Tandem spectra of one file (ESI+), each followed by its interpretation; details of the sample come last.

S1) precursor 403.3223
abundant, over 50%: m/z 385.3117 [C26H41O2+ (loss of H2O)]
less abundant, 10 to 50%: m/z 386.3190 [C26H42O2+•], 385.2592, 367.3030, 349.2892 [C26H37+ (loss of 3 H2O)], 255.2118 [C19H27+], 253.2011, 239.1817, 227.1986, 217.1468, 185.1381, 179.1417, 171.1163, 159.1180 [C12H15+], 147.1176 [C11H15+], 143.0865 [C11H11+], 129.0924 [C7H13O2+], 95.0845
-> The ion is C26H43O3+. Estimated probability 0.99. RT 229 s.

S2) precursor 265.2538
abundant, over 50%: m/z 265.2542 [C18H33O+ precursor]
less abundant, 10 to 50%: m/z 248.2460, 247.2429 [C18H31+ (loss of H2O)], 163.1511, 149.1338 [C11H17+], 135.1180 [C10H15+], 121.1016 [C9H13+], 111.1171 [C8H15+], 109.1017 [C8H13+], 107.0858 [C8H11+], 97.1012 [C7H13+], 95.0859 [C7H11+], 93.0705 [C7H9+], 83.0855 [C6H11+], 81.0695 [C6H9+], 79.0546 [C6H7+]
low abundance, up to 10%: m/z 123.1170 [C9H15+], 97.0648 [C6H9O+]
-> The ion is C18H33O+. Class: Fatty Acyls. May be an in-source fragment. Estimated probability 1.00. RT 353 s.

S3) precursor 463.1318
abundant, over 50%: m/z 299.0644, 225.0432, 223.0641
less abundant, 10 to 50%: m/z 460.3090, 355.0703 [C19H10F3N2O2+], 300.0509, 283.0528, 281.0553, 267.9999, 265.0236, 226.0487, 209.0101, 208.0349, 207.0318, 190.9989, 186.9488, 184.9557, 167.0560
-> The ion is C23H22F3N2O3S+. Estimated probability 1.00. RT 393 s.

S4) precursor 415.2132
abundant, over 50%: m/z 119.0861 [C9H11+]
less abundant, 10 to 50%: m/z 199.1378, 135.0799, 125.0981, 120.0909, 109.1019 [C8H13+], 107.0869 [C8H11+], 97.1005
low abundance, up to 10%: m/z 415.2156 [C24H31O6+ precursor], 413.2849, 395.2621, 227.1378, 218.1576, 217.1376, 201.1499 [C11H21O3+], 155.1129, 144.0899, 140.1066
-> The ion is C24H31O6+. Estimated probability 0.96. RT 270 s.

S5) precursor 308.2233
abundant, over 50%: m/z 308.2243 [C18H30NO3+ precursor], 156.0778
less abundant, 10 to 50%: m/z 290.2128 [C18H28NO2+ (loss of H2O)], 173.0599, 156.0125, 154.0616, 108.0450 [C6H6NO+], 92.0496 [C6H6N+]
low abundance, up to 10%: m/z 291.2169, 262.2174 [C17H28NO+ (loss of CH2O2)], 245.1072, 218.0246, 192.1408, 179.1320, 155.0711 [C8H11O3+], 141.0542 [C7H9O3+], 136.0758 [C8H10NO+], 122.0600 [C7H8NO+]
-> Likely formula C18H29NO3 ([M+H]+, ion C18H30NO3+). Estimated probability 0.94. RT 191 s.

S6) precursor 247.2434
abundant, over 50%: m/z 247.2437 [C18H31+ precursor]
less abundant, 10 to 50%: m/z 163.1486 [C12H19+ (loss of C6H12)], 149.1342, 135.1153, 121.1005, 107.0866 [C8H11+], 95.0853 [C7H11+], 93.0704 [C7H9+], 83.0855 [C6H11+], 81.0695 [C6H9+], 79.0542 [C6H7+]
low abundance, up to 10%: m/z 191.1808 [C14H23+ (loss of C4H8)], 177.1680, 165.1624, 151.1476, 136.1257, 109.1012 [C8H13+], 91.0547 [C7H7+]
-> The ion is C18H31+. Estimated probability 1.00. RT 355 s.

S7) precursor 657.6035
abundant, over 50%: m/z 311.2959 [C20H39O2+]
less abundant, 10 to 50%: m/z 312.2983, 265.2542 [C18H33O+], 247.2440
low abundance, up to 10%: m/z 654.3901, 313.2965, 266.2550, 248.2478, 135.1169 [C10H15+], 121.1014 [C9H13+], 107.0867 [C8H11+], 97.1022 [C7H13+], 83.0862 [C6H11+]
-> The ion is C40H81O6+. Estimated probability 0.99. RT 437 s.

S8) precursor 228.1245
abundant, over 50%: m/z 182.1183 [C10H16NO2+ (loss of CH2O2)]
less abundant, 10 to 50%: m/z 183.1245, 181.1062, 163.1106, 153.1279 [C10H17O+ (loss of CHNO3)], 140.0716 [C7H10NO2+ (loss of C4H8O2)], 133.1000, 129.0585 [C9H7N+•], 126.0541, 123.0810 [C8H11O+], 111.0823, 111.0423, 109.1028, 109.0650 [C7H9O+], 99.0446 [C5H7O2+], 95.0842, 93.0692 [C7H9+], 81.0704 [C6H9+]
-> The ion is C11H18NO4+. Class: Carboxylic acids and derivatives. Estimated probability 0.92. RT 184 s.

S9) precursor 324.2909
abundant, over 50%: m/z 324.2922 [C20H38NO2+ precursor]
less abundant, 10 to 50%: m/z 307.2656, 306.2811 [C20H36NO+ (loss of H2O)], 283.2677, 265.2533 [C18H33O+ (loss of C2H5NO)], 263.2385 [C18H31O+ (loss of C2H7NO)], 247.2441, 245.2291, 167.1431 [C11H19O+], 149.1347, 147.1184, 123.1176 [C9H15+], 111.0803 [C7H11O+], 109.1017 [C8H13+], 97.1015 [C7H13+], 95.0854 [C7H11+], 83.0859 [C6H11+], 81.0698 [C6H9+]
-> The ion is C20H38NO2+. Estimated probability 1.00. RT 355 s.

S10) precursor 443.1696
abundant, over 50%: m/z 233.0792 [C11H14NaO4+]
less abundant, 10 to 50%: m/z 441.2118, 234.0845
-> The ion is C22H28NaO8+. Estimated probability 0.91. RT 189 s.

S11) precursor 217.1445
abundant, over 50%: m/z 217.1447 [C11H21O4+ precursor], 125.0967 [C8H13O+ (loss of C3H8O3)], 97.1014 [C7H13+]
less abundant, 10 to 50%: m/z 199.1324, 189.1144, 171.1396, 171.1033, 153.0922 [C9H13O2+ (loss of C2H8O2)], 135.0809 [C9H11O+ (loss of C2H10O3)], 107.0861 [C8H11+], 83.0853 [C6H11+], 81.0707 [C6H9+]
low abundance, up to 10%: m/z 200.1382, 154.0969, 143.1058, 109.1030, 93.0697 [C7H9+], 79.0543 [C6H7+]
-> The ion is C11H21O4+. Estimated probability 1.00. RT 220 s.

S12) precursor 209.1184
abundant, over 50%: m/z 149.0600 [C9H9O2+ (loss of C3H8O)], 105.0339 [C7H5O+]
less abundant, 10 to 50%: m/z 163.1125 [C11H15O+ (loss of CH2O2)], 145.1010 [C11H13+ (loss of CH2O2 + H2O)], 135.1181 [C10H15+ (loss of C2H2O3)], 99.0457, 95.0861 [C7H11+]
low abundance, up to 10%: m/z 164.1168, 153.0610, 139.0749 [C8H11O2+ (loss of C4H6O)], 137.0985, 133.1026 [C10H13+ (loss of C2H4O3)], 121.1036, 119.0861 [C9H11+ (loss of C3H6O3)], 107.0862 [C8H11+], 95.0492 [C6H7O+], 81.0711 [C6H9+], 79.0541 [C6H7+]
-> Likely formula C12H16O3 ([M+H]+, ion C12H17O3+). Estimated probability 0.94. RT 196 s.

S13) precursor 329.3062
abundant, over 50%: m/z 265.2551, 247.2437 [C18H31+ (loss of C2H10O3)], 83.0856 [C6H11+]
less abundant, 10 to 50%: m/z 311.2941, 248.2484, 163.1482 [C12H19+], 149.1341, 139.1128 [C9H15O+], 135.1181 [C10H15+], 121.1016 [C9H13+], 111.1159, 111.0812 [C7H11O+], 109.1006, 107.0856 [C8H11+], 97.1018 [C7H13+], 95.0857 [C7H11+], 93.0701 [C7H9+], 81.0697 [C6H9+]
-> Likely formula C20H40O3 ([M+H]+, ion C20H41O3+). Class: Fatty Acyls. Estimated probability 0.98. RT 435 s.
Ranked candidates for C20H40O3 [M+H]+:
- ethyl 12-hydroxyoctadecanoate, CCCCCCC(O)CCCCCCCCCCC(=O)OCC 6%
- ethyl 10-hydroxyoctadecanoate, CCCCCCCCC(O)CCCCCCCCC(=O)OCC 6%
- ethyl 9-hydroxyoctadecanoate, CCCCCCCCCC(O)CCCCCCCC(=O)OCC 4%
- ethyl 7-hydroxyoctadecanoate, CCCCCCCCCCCC(O)CCCCCC(=O)OCC 3%
- something else 81%

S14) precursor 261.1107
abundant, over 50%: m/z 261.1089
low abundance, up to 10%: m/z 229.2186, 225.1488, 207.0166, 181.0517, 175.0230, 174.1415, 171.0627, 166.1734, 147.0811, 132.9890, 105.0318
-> No annotation. RT 388 s.

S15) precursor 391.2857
abundant, over 50%: m/z 355.2643 [C24H35O2+ (loss of 2 H2O)]
less abundant, 10 to 50%: m/z 373.2764 [C24H37O3+ (loss of H2O)], 356.2700, 213.1645 [C16H21+], 119.0855 [C9H11+]
low abundance, up to 10%: m/z 337.2531 [C24H33O+ (loss of 3 H2O)], 185.1323 [C14H17+], 175.1105, 173.1359, 171.1153, 161.1334 [C12H17+], 159.1164, 157.1010 [C12H13+], 147.1179 [C11H15+], 145.1008 [C11H13+], 133.1005, 107.0858 [C8H11+], 95.0857 [C7H11+]
-> Putatively cholic acid (C24H40O5, [M+H-H2O]+): CC(CCC(=O)O)C1CCC2C3C(O)CC4CC(O)CCC4(C)C3CC(O)C12C The isomer 1beta,3alpha,7alpha-Trihydroxy-5beta-cholan-24-oic Acid (CC(CCC(=O)O)C1CCC2C3C(O)CC4CC(O)CC(O)C4(C)C3CCC12C) fits about as well. RT 235 s.

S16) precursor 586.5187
abundant, over 50%: m/z 306.2796 [C20H36NO+]
less abundant, 10 to 50%: m/z 325.2987, 324.2886 [C18H39NNaO2+]
low abundance, up to 10%: m/z 583.5010, 363.1779, 317.1397, 313.1080, 307.2786, 271.1208, 175.1521, 137.1205, 115.0787, 109.0652 [C7H9O+]
-> [M+Na]+ of Cer 36:2;O2, C36H69NO3. This ion alone may not settle the call. Estimated probability 0.91. RT 592 s.

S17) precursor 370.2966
abundant, over 50%: m/z 370.2977 [C21H40NO4+ precursor], 85.0285 [C4H5O2+]
low abundance, up to 10%: m/z 368.2517, 311.2244, 311.1564, 191.1770, 144.1089, 95.0825, 86.0322, 81.0698 [C6H9+]
-> The ion is C21H40NO4+. Estimated probability 1.00. RT 264 s.

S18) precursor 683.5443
abundant, over 50%: m/z 353.2676 [C19H38NaO4+]
less abundant, 10 to 50%: m/z 354.2716, 350.2600
low abundance, up to 10%: m/z 350.7615, 112.0290
-> The ion is C38H76NaO8+. Estimated probability 0.99. RT 395 s.

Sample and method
Organism or sample type: Homo sapiens
Instrument: maXis
Sample: material: stool; recent antibiotic use: <1 month; extract: ethanol extraction
Study: CMI - UVA Fecal Metabolomics 10.11.2018
